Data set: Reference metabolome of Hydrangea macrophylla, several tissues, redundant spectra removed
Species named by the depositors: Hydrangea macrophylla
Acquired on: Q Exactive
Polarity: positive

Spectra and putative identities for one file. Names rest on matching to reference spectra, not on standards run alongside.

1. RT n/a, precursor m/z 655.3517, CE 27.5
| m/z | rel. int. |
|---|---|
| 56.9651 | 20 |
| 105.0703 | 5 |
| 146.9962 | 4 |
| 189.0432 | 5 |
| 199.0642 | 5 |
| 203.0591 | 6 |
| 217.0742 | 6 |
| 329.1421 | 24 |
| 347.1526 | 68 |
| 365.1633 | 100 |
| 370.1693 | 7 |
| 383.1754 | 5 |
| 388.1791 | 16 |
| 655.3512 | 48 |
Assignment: Unknown.

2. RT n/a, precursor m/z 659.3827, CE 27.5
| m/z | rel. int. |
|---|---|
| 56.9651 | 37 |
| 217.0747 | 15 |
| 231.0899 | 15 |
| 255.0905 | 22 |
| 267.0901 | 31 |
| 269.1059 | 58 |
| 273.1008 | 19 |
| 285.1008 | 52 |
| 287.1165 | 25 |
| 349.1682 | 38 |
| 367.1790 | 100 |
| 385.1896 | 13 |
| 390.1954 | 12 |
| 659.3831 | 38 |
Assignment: No annotation.

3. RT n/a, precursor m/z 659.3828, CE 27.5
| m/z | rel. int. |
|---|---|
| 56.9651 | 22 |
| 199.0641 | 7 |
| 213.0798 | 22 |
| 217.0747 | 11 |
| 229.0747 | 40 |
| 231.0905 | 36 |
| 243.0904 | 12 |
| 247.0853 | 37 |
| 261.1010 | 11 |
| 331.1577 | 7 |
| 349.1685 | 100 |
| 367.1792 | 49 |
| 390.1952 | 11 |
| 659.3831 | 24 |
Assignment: Unknown.

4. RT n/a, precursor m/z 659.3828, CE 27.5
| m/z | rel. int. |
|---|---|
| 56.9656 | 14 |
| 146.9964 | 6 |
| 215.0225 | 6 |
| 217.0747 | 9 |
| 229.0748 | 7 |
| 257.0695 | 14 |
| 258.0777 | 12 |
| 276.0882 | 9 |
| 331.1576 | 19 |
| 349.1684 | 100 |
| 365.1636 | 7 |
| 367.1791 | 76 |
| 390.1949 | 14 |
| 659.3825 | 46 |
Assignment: Not annotated.

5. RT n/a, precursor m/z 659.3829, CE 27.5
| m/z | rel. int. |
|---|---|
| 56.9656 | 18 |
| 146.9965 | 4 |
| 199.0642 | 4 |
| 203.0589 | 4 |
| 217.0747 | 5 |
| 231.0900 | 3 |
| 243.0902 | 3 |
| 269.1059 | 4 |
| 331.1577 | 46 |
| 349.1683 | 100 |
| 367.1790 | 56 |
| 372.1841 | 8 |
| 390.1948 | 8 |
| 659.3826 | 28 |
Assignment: Unknown.

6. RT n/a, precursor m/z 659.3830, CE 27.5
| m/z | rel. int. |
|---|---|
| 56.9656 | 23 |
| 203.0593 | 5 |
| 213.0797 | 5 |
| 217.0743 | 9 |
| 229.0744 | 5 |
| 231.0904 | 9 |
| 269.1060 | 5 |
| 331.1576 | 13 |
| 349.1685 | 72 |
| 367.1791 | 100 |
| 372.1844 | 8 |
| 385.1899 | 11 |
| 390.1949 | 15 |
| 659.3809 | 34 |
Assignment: No annotation.

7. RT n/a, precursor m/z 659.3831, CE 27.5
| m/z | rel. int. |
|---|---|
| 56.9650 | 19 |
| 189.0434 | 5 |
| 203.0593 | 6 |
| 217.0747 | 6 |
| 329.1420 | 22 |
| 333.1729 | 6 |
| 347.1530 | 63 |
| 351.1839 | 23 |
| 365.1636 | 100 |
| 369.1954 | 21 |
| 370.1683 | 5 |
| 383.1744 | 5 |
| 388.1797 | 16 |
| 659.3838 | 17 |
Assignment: No confident match or formula.

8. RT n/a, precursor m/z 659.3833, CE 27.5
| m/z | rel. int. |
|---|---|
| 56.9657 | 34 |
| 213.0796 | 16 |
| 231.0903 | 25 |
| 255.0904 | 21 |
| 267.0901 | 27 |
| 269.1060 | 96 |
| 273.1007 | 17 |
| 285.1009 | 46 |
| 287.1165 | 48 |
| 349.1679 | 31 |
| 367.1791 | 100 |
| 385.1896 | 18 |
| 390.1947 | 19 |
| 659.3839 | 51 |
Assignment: No annotation.

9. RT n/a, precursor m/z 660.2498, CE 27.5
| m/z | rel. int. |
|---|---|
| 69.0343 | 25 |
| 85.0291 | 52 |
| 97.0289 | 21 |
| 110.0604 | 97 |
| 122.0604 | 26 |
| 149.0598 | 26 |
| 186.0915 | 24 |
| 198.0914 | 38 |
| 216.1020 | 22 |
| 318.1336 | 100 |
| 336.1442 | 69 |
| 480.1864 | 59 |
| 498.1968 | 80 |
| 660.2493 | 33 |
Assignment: Best ion formula, uncertain: C29H42NO16+. Estimated probability 0.81.
Peaks: 660.2493 = C29H42NO16+ precursor; 498.1968 = C23H32NO11+; 480.1864 = C23H30NO10+; 336.1442 = C17H22NO6+; 318.1336 = C17H20NO5+; 216.1020 = C13H14NO2+; 198.0914 = C13H12NO+; 186.0915 = C12H12NO+; 149.0598 = C9H9O2+; 97.0289 = C5H5O2+; 85.0291 = C4H5O2+; 69.0343 = C4H5O+

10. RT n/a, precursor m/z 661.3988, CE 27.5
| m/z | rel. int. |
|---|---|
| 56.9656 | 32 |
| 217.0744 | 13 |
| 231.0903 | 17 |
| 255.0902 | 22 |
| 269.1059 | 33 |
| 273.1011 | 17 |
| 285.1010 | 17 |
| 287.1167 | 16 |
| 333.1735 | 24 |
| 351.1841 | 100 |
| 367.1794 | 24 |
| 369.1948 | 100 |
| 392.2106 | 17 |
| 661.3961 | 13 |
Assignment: No confident match or formula.

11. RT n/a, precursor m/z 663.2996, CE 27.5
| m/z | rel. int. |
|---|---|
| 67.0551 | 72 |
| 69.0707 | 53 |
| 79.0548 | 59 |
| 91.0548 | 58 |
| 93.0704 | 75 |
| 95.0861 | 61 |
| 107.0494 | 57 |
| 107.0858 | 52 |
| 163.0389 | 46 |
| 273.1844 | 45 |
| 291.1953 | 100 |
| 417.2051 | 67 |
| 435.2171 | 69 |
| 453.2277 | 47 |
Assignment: The ion is C34H47O13+. Estimated probability 0.95.
Peaks: 453.2277 = C27H33O6+; 435.2171 = C27H31O5+; 291.1953 = C18H27O3+; 163.0389 = C9H7O3+; 107.0858 = C8H11+; 107.0494 = C7H7O+; 95.0861 = C7H11+; 93.0704 = C7H9+; 91.0548 = C7H7+; 79.0548 = C6H7+; 69.0707 = C5H9+; 67.0551 = C5H7+

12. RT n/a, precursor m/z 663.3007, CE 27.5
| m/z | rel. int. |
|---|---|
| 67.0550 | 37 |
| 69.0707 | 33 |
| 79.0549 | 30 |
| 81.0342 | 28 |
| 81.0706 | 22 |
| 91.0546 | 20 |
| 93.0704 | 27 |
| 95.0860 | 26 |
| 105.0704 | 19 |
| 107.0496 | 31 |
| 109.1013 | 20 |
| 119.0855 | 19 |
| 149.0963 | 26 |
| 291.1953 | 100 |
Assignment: The ion is C34H47O13+. Estimated probability 0.95.
Peaks: 291.1953 = C18H27O3+; 149.0963 = C10H13O+; 119.0855 = C9H11+; 109.1013 = C8H13+; 107.0496 = C7H7O+; 105.0704 = C8H9+; 95.0860 = C7H11+; 93.0704 = C7H9+; 91.0546 = C7H7+; 81.0706 = C6H9+; 81.0342 = C5H5O+; 79.0549 = C6H7+; 69.0707 = C5H9+; 67.0550 = C5H7+

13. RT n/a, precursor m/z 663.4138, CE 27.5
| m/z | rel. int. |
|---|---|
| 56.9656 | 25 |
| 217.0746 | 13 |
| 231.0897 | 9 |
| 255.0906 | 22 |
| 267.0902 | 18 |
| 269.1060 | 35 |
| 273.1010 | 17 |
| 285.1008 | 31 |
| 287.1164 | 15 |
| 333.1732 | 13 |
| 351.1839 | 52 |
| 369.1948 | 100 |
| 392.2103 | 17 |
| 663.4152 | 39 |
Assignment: Unassigned.

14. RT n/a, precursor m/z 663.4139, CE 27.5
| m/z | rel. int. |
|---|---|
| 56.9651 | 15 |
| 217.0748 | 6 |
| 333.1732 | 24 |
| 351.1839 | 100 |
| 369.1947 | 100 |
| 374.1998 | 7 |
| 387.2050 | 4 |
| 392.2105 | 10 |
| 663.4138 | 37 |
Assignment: Unassigned.

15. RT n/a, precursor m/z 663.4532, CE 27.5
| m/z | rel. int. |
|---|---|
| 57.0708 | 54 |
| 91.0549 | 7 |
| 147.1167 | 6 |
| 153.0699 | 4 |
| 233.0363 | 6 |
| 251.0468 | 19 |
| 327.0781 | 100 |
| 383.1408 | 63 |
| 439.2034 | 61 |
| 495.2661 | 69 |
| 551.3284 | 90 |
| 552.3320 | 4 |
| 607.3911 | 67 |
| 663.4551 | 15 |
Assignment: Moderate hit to Tris(2,4-di-tert-butylphenyl)phosphate, CC(C)(C)c1ccc(OP(=O)(Oc2ccc(C(C)(C)C)cc2C(C)(C)C)Oc2ccc(C(C)(C)C)cc2C(C)(C)C)c(C(C)(C)C)c1; C42H63O4P as [M+H]+. The formula is firmer than the structure. Class: Organic acids and derivatives / Organic phosphoric acids and derivatives.
Peaks: 663.4551 = C42H64O4P+ precursor; 607.3911 = C38H56O4P+; 551.3284 = C34H48O4P+; 495.2661 = C30H40O4P+; 439.2034 = C26H32O4P+; 383.1408 = C22H24O4P+; 327.0781 = C18H16O4P+

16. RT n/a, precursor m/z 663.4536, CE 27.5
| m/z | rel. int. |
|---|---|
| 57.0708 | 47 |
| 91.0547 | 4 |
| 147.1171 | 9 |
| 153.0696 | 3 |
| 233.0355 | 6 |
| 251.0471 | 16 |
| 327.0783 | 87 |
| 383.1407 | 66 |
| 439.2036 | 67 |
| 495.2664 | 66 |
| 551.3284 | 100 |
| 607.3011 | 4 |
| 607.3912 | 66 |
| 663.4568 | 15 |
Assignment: No annotation.

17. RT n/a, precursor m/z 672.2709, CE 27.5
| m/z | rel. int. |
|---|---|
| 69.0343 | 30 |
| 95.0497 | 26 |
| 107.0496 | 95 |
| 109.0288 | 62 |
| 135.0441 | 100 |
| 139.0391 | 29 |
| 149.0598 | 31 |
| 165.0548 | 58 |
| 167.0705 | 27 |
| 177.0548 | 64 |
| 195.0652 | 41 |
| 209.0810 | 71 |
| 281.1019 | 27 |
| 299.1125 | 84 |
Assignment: Likely formula C27H42O18 ([M+NH4]+, ion C27H46NO18+). Estimated probability 0.99.
Peaks: 299.1125 = C14H19O7+; 281.1019 = C14H17O6+; 209.0810 = C11H13O4+; 195.0652 = C10H11O4+; 177.0548 = C10H9O3+; 167.0705 = C9H11O3+; 165.0548 = C9H9O3+; 149.0598 = C9H9O2+; 139.0391 = C7H7O3+; 135.0441 = C8H7O2+; 109.0288 = C6H5O2+; 107.0496 = C7H7O+; 95.0497 = C6H7O+; 69.0343 = C4H5O+

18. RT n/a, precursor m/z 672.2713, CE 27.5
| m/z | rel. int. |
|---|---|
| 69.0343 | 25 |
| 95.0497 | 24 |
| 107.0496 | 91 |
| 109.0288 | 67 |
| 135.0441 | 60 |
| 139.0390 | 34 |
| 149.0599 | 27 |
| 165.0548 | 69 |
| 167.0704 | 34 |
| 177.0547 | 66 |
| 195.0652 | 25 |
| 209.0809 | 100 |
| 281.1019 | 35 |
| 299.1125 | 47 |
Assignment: Likely formula C27H42O18 ([M+NH4]+, ion C27H46NO18+). Estimated probability 0.99.
Peaks: 299.1125 = C14H19O7+; 281.1019 = C14H17O6+; 209.0809 = C11H13O4+; 195.0652 = C10H11O4+; 177.0547 = C10H9O3+; 167.0704 = C9H11O3+; 165.0548 = C9H9O3+; 149.0599 = C9H9O2+; 139.0390 = C7H7O3+; 135.0441 = C8H7O2+; 109.0288 = C6H5O2+; 107.0496 = C7H7O+; 95.0497 = C6H7O+; 69.0343 = C4H5O+

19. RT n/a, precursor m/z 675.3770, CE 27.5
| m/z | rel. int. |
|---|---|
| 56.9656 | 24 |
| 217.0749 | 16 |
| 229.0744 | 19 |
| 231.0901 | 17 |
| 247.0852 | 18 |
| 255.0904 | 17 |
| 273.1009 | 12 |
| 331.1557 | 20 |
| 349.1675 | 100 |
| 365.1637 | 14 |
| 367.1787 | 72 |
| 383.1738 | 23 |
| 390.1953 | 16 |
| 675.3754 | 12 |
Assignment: Unknown.

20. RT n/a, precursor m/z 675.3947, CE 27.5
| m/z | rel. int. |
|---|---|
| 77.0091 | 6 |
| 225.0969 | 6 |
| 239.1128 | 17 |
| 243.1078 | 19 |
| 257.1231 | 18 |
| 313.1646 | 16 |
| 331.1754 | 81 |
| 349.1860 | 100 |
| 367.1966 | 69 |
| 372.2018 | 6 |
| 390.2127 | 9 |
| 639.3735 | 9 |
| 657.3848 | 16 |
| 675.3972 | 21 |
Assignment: No confident match or formula.
